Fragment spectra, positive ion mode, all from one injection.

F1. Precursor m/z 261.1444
56.0497 : 35 [C3H6N+] | 69.0699 : 88 | 84.0443 : 557 [C4H6NO+] | 84.0808 : 24 | 86.0963 : 999 [C5H12N+] | 102.0548 : 39 [C4H8NO2+] | 130.0497 : 87 [C5H8NO3+] | 132.1018 : 402 [C6H14NO2+] | 197.1280 : 35 | 198.1119 : 110 [C10H16NO3+ loss of CH5NO2] | 243.1319 : 28 | 244.1171 : 81 [C11H18NO5+ loss of NH3] | 261.1442 : 206 [C11H21N2O5+ (precursor)]
Which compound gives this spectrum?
[M+H]+ of gamma-Glutamylleucine (C11H20N2O5); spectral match. CC(C)CC(N=C(O)CCC(N)C(=O)O)C(=O)O Regioisomers cannot be ruled out by MS2. RT = 3.2 min

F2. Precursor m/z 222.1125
52.9452 : 24 | 53.9142 : 28 | 58.0653 : 573 [C3H8N+] | 59.0731 : 88 | 60.0809 : 41 [C3H10N+] | 80.0492 : 31 [C5H6N+] | 87.0443 : 33 [C4H7O2+] | 91.0602 : 57 | 91.0665 : 74 | 91.0944 : 31 | 107.0492 : 80 [C7H7O+] | 118.0409 : 175 [C8H6O+•] | 119.0491 : 491 [C8H7O+] | 134.0600 : 40 [C8H8NO+ loss of C4H8O2] | 135.0439 : 368 [C8H7O2+ loss of C4H9NO] | 163.0387 : 285 [C9H7O3+ loss of C3H9N] | 176.0702 : 57 [C10H10NO2+ loss of C2H6O] | 178.1221 : 321 [C11H16NO+ loss of CO2] | 222.1119 : 999 [C12H16NO3+ (precursor)]
What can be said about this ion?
Ion formula C12H16NO3+; adduct and structure open. Estimated probability 1.00. RT = 3.2 min

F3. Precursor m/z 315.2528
53.9160 : 35 | 55.0544 : 165 [C4H7+] | 57.0701 : 70 [C4H9+ (piece *CCCC)] | 67.0543 : 114 [C5H7+] | 69.0699 : 321 [C5H9+] | 70.0650 : 109 | 79.0541 : 157 [C6H7+] | 81.0699 : 259 [C6H9+] | 83.0488 : 103 [C5H7O+] | 84.0805 : 203 | 86.0962 : 90 | 93.0698 : 239 [C7H9+] | 95.0854 : 105 [C7H11+] | 97.0646 : 108 [C6H9O+] | 97.1009 : 170 [C7H13+] | 107.0854 : 71 [C8H11+] | 111.1167 : 80 [C8H15+] | 114.0657 : 54 | 121.1011 : 578 [C9H13+] | 131.0856 : 60 [C10H11+] | 139.1117 : 457 [C9H15O+] | 149.0957 : 103 [C10H13O+] | 157.1220 : 46 [C9H17O2+ (piece *CCCCC(=O)OCCCC)] | 172.0791 : 57 | 203.1276 : 999 [C10H19O4+] | 213.1842 : 41 | 259.1901 : 493 [C14H27O4+ (piece *OC(=O)CCCCCCCCC(=O)OCCCC)]
Annotation?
[M+H]+ of Dibutyl sebacate (C18H34O4); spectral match. CCCCOC(=O)CCCCCCCCC(=O)OCCCC. Compound class: Lipids and lipid-like molecules / Fatty Acyls. RT = 3.2 min

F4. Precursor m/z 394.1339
60.0445 : 281 [C2H6NO+] | 70.0651 : 165 [C4H8N+] | 72.0806 : 154 [C4H10N+] | 79.0542 : 134 [C6H7+] | 80.0494 : 105 [C5H6N+] | 81.0334 : 225 [C5H5O+] | 84.0442 : 215 [C4H6NO+] | 84.0808 : 131 [C5H10N+] | 85.0283 : 201 [C4H5O2+] | 86.0963 : 109 [C5H12N+] | 95.0490 : 143 [C6H7O+] | 96.0443 : 141 [C5H6NO+] | 106.0650 : 172 [C7H8N+] | 107.0491 : 134 [C7H7O+] | 112.0390 : 106 [C5H6NO2+] | 122.0597 : 364 [C7H8NO+] | 123.0439 : 141 [C7H7O2+] | 128.0339 : 106 [C5H6NO3+] | 132.0441 : 162 [C8H6NO+] | 134.0599 : 222 [C8H8NO+] | 136.0394 : 387 [C7H6NO2+] | 138.0551 : 118 [C7H8NO2+] | 150.0548 : 509 [C8H8NO2+] | 151.0387 : 698 [C8H7O3+] | 160.0386 : 104 [C9H6NO2+] | 168.0656 : 157 [C8H10NO3+] | 178.0499 : 574 [C9H8NO3+] | 179.0338 : 999 [C9H7O4+] | 182.0440 : 290 [C8H8NO4+] | 196.0603 : 647 [C9H10NO4+] | 238.0712 : 382 | 256.0812 : 200 [C11H14NO6+] | 298.0919 : 319 [C13H16NO7+ loss of C2H8O4] | 316.1024 : 429 [C13H18NO8+ loss of C2H6O3] | 358.1121 : 574 [C15H20NO9+ loss of 2 H2O] | 376.1221 : 667 [C15H22NO10+ loss of H2O]
Which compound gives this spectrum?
Ion formula C15H24NO11+; adduct and structure open. Estimated probability 1.00. RT = 3.2 min

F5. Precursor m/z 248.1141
70.0650 : 13 [C4H8N+] | 91.0615 : 11 | 95.0491 : 12 [C6H7O+] | 96.0682 : 14 | 119.0492 : 22 [C8H7O+] | 123.0440 : 38 [C7H7O2+] | 165.0548 : 16 | 185.0707 : 36 | 187.0848 : 12 | 189.1008 : 22 | 202.0714 : 50 [C9H8N5O+ loss of C2H6O] | 202.0878 : 75 | 202.1035 : 20 | 203.0798 : 16 | 214.0723 : 33 [C10H8N5O+ loss of CH6O] | 215.0800 : 157 [C10H9N5O+•] | 217.0952 : 86 [C10H11N5O+•] | 218.1031 : 30 [C10H12N5O+ loss of CH2O] | 230.1033 : 275 [C11H12N5O+ loss of H2O] | 248.1137 : 999 [C11H14N5O2+ (precursor)]
Identity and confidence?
C11H14N5O2+; most likely C11H13N5O2 as [M+H]+. No structure assigned. Estimated probability 0.76. RT = 3.2 min.
Candidates for C11H13N5O2 [M+H]+, with the chance of each: 0.17 CC(CO)c1cn2c3nc[nH]c3c(=O)n(C)c2n1 (in silico) | 0.83 none of these

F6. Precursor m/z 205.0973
55.9346 : 65 | 90.9477 : 33 | 115.0538 : 23 [C9H7+ loss of C2H6N2O2] | 118.0650 : 353 [C8H8N+ (piece *c1c[nH]c2ccccc12)] | 120.0806 : 26 | 128.9507 : 38 | 130.0648 : 34 [C9H8N+ indolylmethyl (quinolinium)] | 132.0807 : 83 [C9H10N+ (piece *Cc1c[nH]c2ccccc12)] | 142.0648 : 43 [C10H8N+ loss of CH5NO2] | 143.0730 : 68 | 144.0806 : 217 [C10H10N+ loss of CH3NO2] | 146.0600 : 999 [C9H8NO+ loss of C2H5NO] | 146.9617 : 41 | 149.0235 : 107 | 159.0917 : 124 [C10H11N2+ tryptophan immonium] | 163.9406 : 36 | 170.0602 : 59 [C11H8NO+ loss of H2O + NH3] | 177.0738 : 42 | 181.9506 : 73 | 188.0704 : 861 [C11H10NO2+ loss of NH3] | 205.0976 : 41 [C11H13N2O2+ (precursor)]
What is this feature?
C11H12N2O2, seen as [M+H]+. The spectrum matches Tryptophan, C(c1c[nH]c2ccccc12)C(N)C(=O)O (MSI level 2). RT = 3.2 min

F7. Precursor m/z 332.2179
55.0544 : 32 | 69.0699 : 76 [C5H9+] | 72.0807 : 384 [C4H10N+] | 84.0443 : 23 | 84.0807 : 31 | 86.0963 : 999 [C5H12N+] | 121.1013 : 23 | 139.1114 : 43 [C9H15O+] | 185.1647 : 260 [C10H21N2O+] | 199.1806 : 29 | 203.1273 : 43 [C10H19O4+] | 213.1593 : 185 [C11H21N2O2+] | 259.1901 : 54 [C14H27O4+ loss of CH3N3O] | 314.2070 : 22
What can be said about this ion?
C15H30N3O5+; most likely C15H29N3O5 as [M+H]+. No structure assigned. Estimated probability 0.99. RT = 3.2 min.
Candidates for C15H29N3O5 [M+H]+, with the chance of each: 0.12 Leu-Val-Thr, CC(C)CC(N)C(=O)NC(C(=O)NC(C(=O)O)C(C)O)C(C)C | 0.08 Ile-Val-Thr, CCC(C)C(N)C(=O)NC(C(=O)NC(C(=O)O)C(C)O)C(C)C | 0.80 none of these

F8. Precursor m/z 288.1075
53.0389 : 133 [C4H5+] | 65.9696 : 51 | 69.0364 : 53 | 69.0700 : 54 [C5H9+] | 70.0652 : 106 [C4H8N+] | 72.0806 : 278 [C4H10N+] | 80.0495 : 81 [C5H6N+] | 81.0334 : 495 [C5H5O+] | 84.0445 : 77 [C4H6NO+] | 84.0807 : 88 [C5H10N+] | 86.0960 : 275 [C5H12N+] | 96.0445 : 72 [C5H6NO+] | 108.0441 : 309 [C6H6NO+] | 109.0283 : 643 [C6H5O2+] | 126.0551 : 242 [C6H8NO2+] | 127.0393 : 63 [C6H7O3+] | 138.0549 : 303 [C7H8NO2+] | 150.0547 : 999 [C8H8NO2+] | 168.0652 : 324 [C8H10NO3+] | 185.1651 : 120 | 189.1259 : 72 | 210.0586 : 73 | 210.0754 : 127 [C10H12NO4+ loss of C2H6O3] | 211.0617 : 76 | 213.1594 : 66
What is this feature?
Best ion formula, uncertain: C12H18NO7+. Estimated probability 0.78. RT = 3.2 min

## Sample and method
Organism: Mus musculus
Instrument: Q Exactive
Study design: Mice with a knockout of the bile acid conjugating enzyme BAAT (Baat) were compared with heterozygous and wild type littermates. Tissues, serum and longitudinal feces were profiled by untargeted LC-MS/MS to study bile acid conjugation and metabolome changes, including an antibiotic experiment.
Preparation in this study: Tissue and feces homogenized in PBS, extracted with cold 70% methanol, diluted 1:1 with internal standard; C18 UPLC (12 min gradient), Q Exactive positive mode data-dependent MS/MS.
Extract: 70% methanol
Genotype: wild type
Material: feces
Dataset: BAAT knockout mouse metabolome
Keywords: Mouse, bile acid, BAAT
Repository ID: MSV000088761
